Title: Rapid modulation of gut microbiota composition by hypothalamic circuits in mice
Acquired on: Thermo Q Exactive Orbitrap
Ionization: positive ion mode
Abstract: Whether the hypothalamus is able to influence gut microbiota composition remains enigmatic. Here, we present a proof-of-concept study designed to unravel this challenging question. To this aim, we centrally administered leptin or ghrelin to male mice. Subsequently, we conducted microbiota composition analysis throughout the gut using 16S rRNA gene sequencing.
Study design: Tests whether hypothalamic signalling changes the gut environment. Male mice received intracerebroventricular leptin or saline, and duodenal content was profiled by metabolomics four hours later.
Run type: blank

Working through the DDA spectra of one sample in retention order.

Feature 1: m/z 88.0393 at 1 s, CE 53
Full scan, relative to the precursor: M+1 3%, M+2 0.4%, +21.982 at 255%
56.050 27
58.065 7
70.065 13
71.013 100 C3H3O2+ loss of NH3
88.039 26 precursor
Annotation: Composition C3H6NO2+; not identified further.

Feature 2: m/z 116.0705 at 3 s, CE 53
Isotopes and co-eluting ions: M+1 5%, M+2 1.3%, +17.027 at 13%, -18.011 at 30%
58.066 3
71.013 100 C3H3O2+ loss of C2H7N
74.060 5 C3H8NO+ loss of C2H2O
75.056 6
75.100 4
88.039 96 C3H6NO2+ loss of C2H4
116.071 18 precursor
Annotation: C5H10NO2+; most likely C5H9NO2 as [M+H]+. No structure assigned.
Possible structures for C5H9NO2 [M+H]+ (probability): 3-ethoxyprop-2-enamide, CCOC=CC(N)=O: 10%; none of these: 90%

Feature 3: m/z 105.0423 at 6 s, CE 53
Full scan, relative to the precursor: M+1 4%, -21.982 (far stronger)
61.908 22
64.016 100 C2H3NNa+ loss of C2H3N
74.066 29
92.002 35
Annotation: Composition C4H6N2Na+; not identified further. This ion alone may not settle the call.

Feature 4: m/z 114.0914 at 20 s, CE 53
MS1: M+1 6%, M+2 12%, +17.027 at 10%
50.956 9
55.055 14 C4H7+ loss of C2H5NO
58.065 47 C3H8N+ loss of C3H4O
58.971 9
60.045 15 C2H6NO+ loss of C4H6
72.081 100 C4H10N+ loss of C2H2O
98.049 11
114.091 99 precursor
Annotation: Composition C6H12NO+; not identified further.
Possible structures for C6H11NO [M+H]+ (probability): 2,4,4-Trimethyl-2-oxazoline, CC1=NC(C)(C)CO1: 18%; none of these: 82%

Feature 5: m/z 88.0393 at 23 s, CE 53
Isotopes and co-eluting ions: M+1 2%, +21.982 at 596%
56.050 25
58.066 4
70.029 3
70.065 11
71.013 100 C3H3O2+ loss of NH3
88.039 26 precursor
Annotation: Composition C3H6NO2+; not identified further.

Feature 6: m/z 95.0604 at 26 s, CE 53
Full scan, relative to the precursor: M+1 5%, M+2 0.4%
54.034 100 C3H4N+ loss of C2H3N
Annotation: Composition C5H7N2+; not identified further.

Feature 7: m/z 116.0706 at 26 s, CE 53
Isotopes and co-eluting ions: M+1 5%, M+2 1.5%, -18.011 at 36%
56.050 3
58.065 3
71.013 100 C3H3O2+ loss of C2H7N
74.060 4
74.097 4
75.055 5
88.039 93 C3H6NO2+ loss of C2H4
116.071 14 precursor
Annotation: Composition C5H10NO2+; not identified further.

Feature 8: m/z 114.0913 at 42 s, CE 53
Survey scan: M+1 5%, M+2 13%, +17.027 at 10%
55.055 20 C4H7+ loss of C2H5NO
58.065 39 C3H8N+ loss of C3H4O
60.045 15 C2H6NO+ loss of C4H6
72.081 81 C4H10N+ loss of C2H2O
92.003 11
105.935 9
114.091 100 precursor
Annotation: Composition C6H12NO+; not identified further.
Possible structures for C6H11NO [M+H]+ (probability): 2,4,4-Trimethyl-2-oxazoline, CC1=NC(C)(C)CO1: 18%; none of these: 82%

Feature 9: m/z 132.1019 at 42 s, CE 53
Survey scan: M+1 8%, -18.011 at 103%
72.081 100 C4H10N+ loss of C2H4O2
92.001 54
123.043 42
132.101 86 precursor
Annotation: Composition C6H14NO2+; not identified further. Likely class: Carboxylic acids and derivatives.

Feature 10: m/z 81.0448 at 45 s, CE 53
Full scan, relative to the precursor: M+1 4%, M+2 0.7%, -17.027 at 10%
53.998 58
54.034 100 C3H4N+ loss of HCN
81.045 65 precursor
Annotation: Composition C4H5N2+; not identified further.
Possible structures for C4H4N2 [M+H]+ (probability): Pyrimidine, c1cncnc1: 7%; Pyrazine, c1cnccn1: 7%; Pyridazine, c1ccnnc1: 3%; none of these: 83%

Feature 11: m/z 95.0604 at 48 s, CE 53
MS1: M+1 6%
54.034 100 C3H4N+ loss of C2H3N
Annotation: Composition C5H7N2+; not identified further.

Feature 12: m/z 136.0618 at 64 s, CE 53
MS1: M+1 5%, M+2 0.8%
55.029 1
65.014 1 C3HN2+ loss of C2H5N3
67.029 4 C3H3N2+ loss of C2H3N3
82.040 1 C3H4N3+ loss of C2H2N2
92.024 7 C4H2N3+ loss of CH4N2
94.040 4 C4H4N3+ loss of CH2N2
109.051 1 C4H5N4+ loss of HCN
119.035 22 C5H3N4+ loss of NH3
136.062 100 precursor
Annotation: Composition C5H6N5+; not identified further. Likely class: Imidazopyrimidines.

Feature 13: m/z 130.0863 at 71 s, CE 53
57.070 7 C4H9+ loss of C2H3NO2
70.029 3
71.013 85 C3H3O2+ loss of C3H9N
72.937 5
74.097 7 C4H12N+ loss of C2O2
85.040 60
87.004 13
88.039 100 C3H6NO2+ loss of C3H6
96.009 3
110.021 5
113.964 8
Annotation: C6H12NO2+; most likely C6H11NO2 as [M+H]+. No structure assigned.
Possible structures for C6H11NO2 [M+H]+ (probability): CC(C)NC(=O)C=CO (in silico): 9%; 3-propoxyprop-2-enamide, CCCOC=CC(N)=O: 3%; 3-hydroxy-N-propylprop-2-enamide, CCCNC(=O)C=CO: 3%; none of these: 85%

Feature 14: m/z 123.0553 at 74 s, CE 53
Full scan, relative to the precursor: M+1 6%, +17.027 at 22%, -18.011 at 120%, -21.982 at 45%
68.058 4
78.034 16 C5H4N+ loss of CH3NO
79.890 4
95.060 37 C5H7N2+ loss of CO
95.069 7
96.044 7 C5H6NO+ loss of HCN
96.075 6
123.055 100 precursor
Annotation: C6H7N2O+; most likely C6H6N2O as [M+H]+. No structure assigned.
Possible structures for C6H6N2O [M+H]+ (probability): Nicotinamide, NC(=O)c1cccnc1: 5%; 2-amino-4-iminocyclohexa-2,5-dien-1-one, N=C1C=CC(=O)C(N)=C1: 5%; Isonicotinamide, NC(=O)c1ccncc1: 5%; 4,5-dihydro-1H-pyrrolo[3,4-b]pyrrol-6-one, O=C1NCc2cc[nH]c21: 3%; none of these: 82%

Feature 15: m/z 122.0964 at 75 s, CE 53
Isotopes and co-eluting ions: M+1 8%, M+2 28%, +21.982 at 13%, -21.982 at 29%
79.054 7 C6H7+ loss of C2H5N
81.045 8
88.090 3
92.002 6
93.071 3 C7H9+ loss of CH3N
95.061 4
107.073 13 C7H9N+•
122.096 100 precursor
Annotation: C8H12N+; most likely C8H11N as [M+H]+. No structure assigned.
Possible structures for C8H11N [M+H]+ (probability): 3,5-Xylidine, Cc1cc(C)cc(N)c1: 39%; 2,4,6-Trimethylpyridine, Cc1cc(C)nc(C)c1: 13%; 2,5-Xylidine, Cc1ccc(C)c(N)c1: 6%; none of these: 42%

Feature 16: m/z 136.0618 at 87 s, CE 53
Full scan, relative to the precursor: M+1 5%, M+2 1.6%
67.029 2 C3H3N2+ loss of C2H3N3
80.987 1
91.055 1
92.001 2
92.024 7 C4H2N3+ loss of CH4N2
94.040 4 C4H4N3+ loss of CH2N2
95.061 2
119.035 23 C5H3N4+ loss of NH3
136.062 100 precursor
Annotation: Composition C5H6N5+; not identified further. Likely class: Imidazopyrimidines.

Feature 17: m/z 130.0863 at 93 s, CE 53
57.070 11 C4H9+ loss of C2H3NO2
60.056 3
70.029 6 C3H4NO+ loss of C3H8O
71.013 84 C3H3O2+ loss of C3H9N
72.937 10
74.097 11 C4H12N+ loss of C2O2
85.040 12
87.004 22
88.039 100 C3H6NO2+ loss of C3H6
90.948 5
92.003 5
96.009 6
110.020 7
113.964 14
Annotation: Composition C6H12NO2+; not identified further. This ion alone may not settle the call.

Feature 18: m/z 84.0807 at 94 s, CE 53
56.050 66 C3H6N+ loss of C2H4
67.055 27 C5H7+ loss of NH3
84.081 100 precursor
Annotation: Composition C5H10N+; not identified further.
Possible structures for C5H11NO [M+H-H2O]+ (probability): Prolinol, OCC1CCCN1: 17%; none of these: 83%

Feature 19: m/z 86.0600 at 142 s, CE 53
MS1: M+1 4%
57.058 2
58.065 14 C3H8N+ loss of CO
86.060 100 precursor
Annotation: Composition C4H8NO+; not identified further.

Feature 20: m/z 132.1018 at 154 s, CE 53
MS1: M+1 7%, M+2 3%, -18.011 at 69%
56.072 52
72.081 100 C4H10N+ loss of C2H4O2
82.062 62
107.070 61
115.076 93 C6H11O2+ loss of NH3
132.102 75 precursor
Annotation: Composition C6H14NO2+; not identified further.

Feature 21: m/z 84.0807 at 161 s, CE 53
56.050 100 C3H6N+ loss of C2H4
60.894 44
66.921 40
84.081 98 precursor
Annotation: Composition C5H10N+; not identified further. Possibly formed in the source.

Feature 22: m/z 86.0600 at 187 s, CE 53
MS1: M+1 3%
54.939 1
56.050 1 C3H6N+ loss of CH2O
58.066 14 C3H8N+ loss of CO
71.073 3
86.060 100 precursor
Annotation: Composition C4H8NO+; not identified further.
Possible structures for C4H7NO [M+H]+ (probability): 1,3-dimethylaziridin-2-one, CC1C(=O)N1C: 18%; 3-ethylaziridin-2-one, CCC1NC1=O: 6%; 2-methyl-2H-oxet-3-amine, CC1OC=C1N: 5%; none of these: 71%

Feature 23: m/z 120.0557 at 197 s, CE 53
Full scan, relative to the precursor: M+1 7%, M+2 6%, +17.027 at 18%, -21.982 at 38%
52.019 100 C3H2N+ loss of C3H4N2
63.998 23
74.060 25
79.021 46
79.029 86 C4H3N2+ loss of C2H3N
90.991 25
102.091 41
Annotation: Composition C6H6N3+; not identified further.

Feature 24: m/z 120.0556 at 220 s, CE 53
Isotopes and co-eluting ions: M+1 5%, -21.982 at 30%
52.019 100 C3H2N+ loss of C3H4N2
79.021 52
79.029 73 C4H3N2+ loss of C2H3N
96.081 38
102.092 40
Annotation: Composition C6H6N3+; not identified further.

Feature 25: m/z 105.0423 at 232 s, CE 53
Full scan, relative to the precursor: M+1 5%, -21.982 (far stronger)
64.016 100 C2H3NNa+ loss of C2H3N
79.037 17
96.089 20
102.942 17
Annotation: Composition C4H6N2Na+; not identified further. This ion alone may not settle the call.

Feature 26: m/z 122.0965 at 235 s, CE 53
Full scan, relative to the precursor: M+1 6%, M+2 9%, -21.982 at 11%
53.039 2 C4H5+ loss of C4H7N
61.082 1
61.905 1
79.054 9 C6H7+ loss of C2H5N
80.948 2
81.070 2 C6H9+ loss of C2H3N
92.002 2
106.065 3 C7H8N+ loss of CH4
107.073 2 C7H9N+•
122.097 100 precursor
Annotation: C8H12N+; most likely C8H11N as [M+H]+. No structure assigned. Likely class: Pyridines and derivatives.
Possible structures for C8H11N [M+H]+ (probability): 2,4,6-Trimethylpyridine, Cc1cc(C)nc(C)c1: 36%; 2,3,6-trimethylpyridine, Cc1ccc(C)c(C)n1: 6%; none of these: 58%

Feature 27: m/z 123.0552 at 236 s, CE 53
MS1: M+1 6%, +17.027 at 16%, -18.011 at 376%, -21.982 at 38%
78.034 17 C5H4N+ loss of CH3NO
92.003 6
95.060 33 C5H7N2+ loss of CO
123.055 100 precursor
Annotation: C6H7N2O+; most likely C6H6N2O as [M+H]+. No structure assigned.

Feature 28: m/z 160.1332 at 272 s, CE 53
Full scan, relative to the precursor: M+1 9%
58.065 11 C3H8N+ loss of C5H10O2
63.003 3
86.096 100 C5H12N+ loss of C3H6O2
92.002 4
160.134 18 precursor
Annotation: Composition C8H18NO2+; not identified further.

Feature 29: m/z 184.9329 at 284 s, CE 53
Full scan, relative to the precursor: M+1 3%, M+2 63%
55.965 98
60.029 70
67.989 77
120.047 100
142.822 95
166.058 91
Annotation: Not annotated.

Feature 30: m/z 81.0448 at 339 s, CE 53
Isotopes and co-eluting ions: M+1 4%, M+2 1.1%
53.998 45
54.034 100 C3H4N+ loss of HCN
67.029 3
81.045 55 precursor
Annotation: C4H5N2+; most likely C4H4N2 as [M+H]+. No structure assigned.
Possible structures for C4H4N2 [M+H]+ (probability): Pyrimidine, c1cncnc1: 30%; Pyrazine, c1cnccn1: 17%; Succinonitrile, N#CCCC#N: 9%; Pyridazine, c1ccnnc1: 8%; cyclobut-3-ene-1,2-diimine, N=c1ccc1=N: 6%; none of these: 30%

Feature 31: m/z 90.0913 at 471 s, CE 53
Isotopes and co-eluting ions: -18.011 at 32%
55.055 5 C4H7+ loss of H2O + NH3
58.029 15
61.920 5
72.044 6
72.081 100 C4H10N+ loss of H2O
85.976 5
90.091 58 precursor
Annotation: C4H12NO+; most likely C4H11NO as [M+H]+. No structure assigned.
Possible structures for C4H11NO [M+H]+ (probability): Dimethylethanolamine, CN(C)CCO: 40%; 3-aminobutan-2-ol, CC(N)C(C)O: 5%; 2-(ethylamino)ethanol, CCNCCO: 3%; none of these: 52%

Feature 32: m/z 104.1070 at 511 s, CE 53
58.065 21 C3H8N+ loss of C2H6O
60.081 30 C3H10N+ loss of C2H4O
62.060 9 C2H8NO+ loss of C3H6
63.091 3
64.982 3
83.919 3
86.060 24
86.096 7 C5H12N+ loss of H2O
87.044 5
90.004 3
92.001 4
104.107 100 precursor
Annotation: Composition C5H14NO+; not identified further.

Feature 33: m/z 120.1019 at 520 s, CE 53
52.019 45
56.050 14 C3H6N+ loss of C2H8O2
58.065 22 C3H8N+ loss of C2H6O2
59.049 10 C3H7O+ loss of C2H7NO
60.045 12 C2H6NO+ loss of C3H8O
62.060 10 C2H8NO+ loss of C3H6O
63.998 20
74.060 17 C3H8NO+ loss of C2H6O
79.021 46
79.029 24
102.091 50 C5H12NO+ loss of H2O
120.102 100 precursor
Annotation: C5H14NO2+; most likely C5H13NO2 as [M+H]+. No structure assigned.
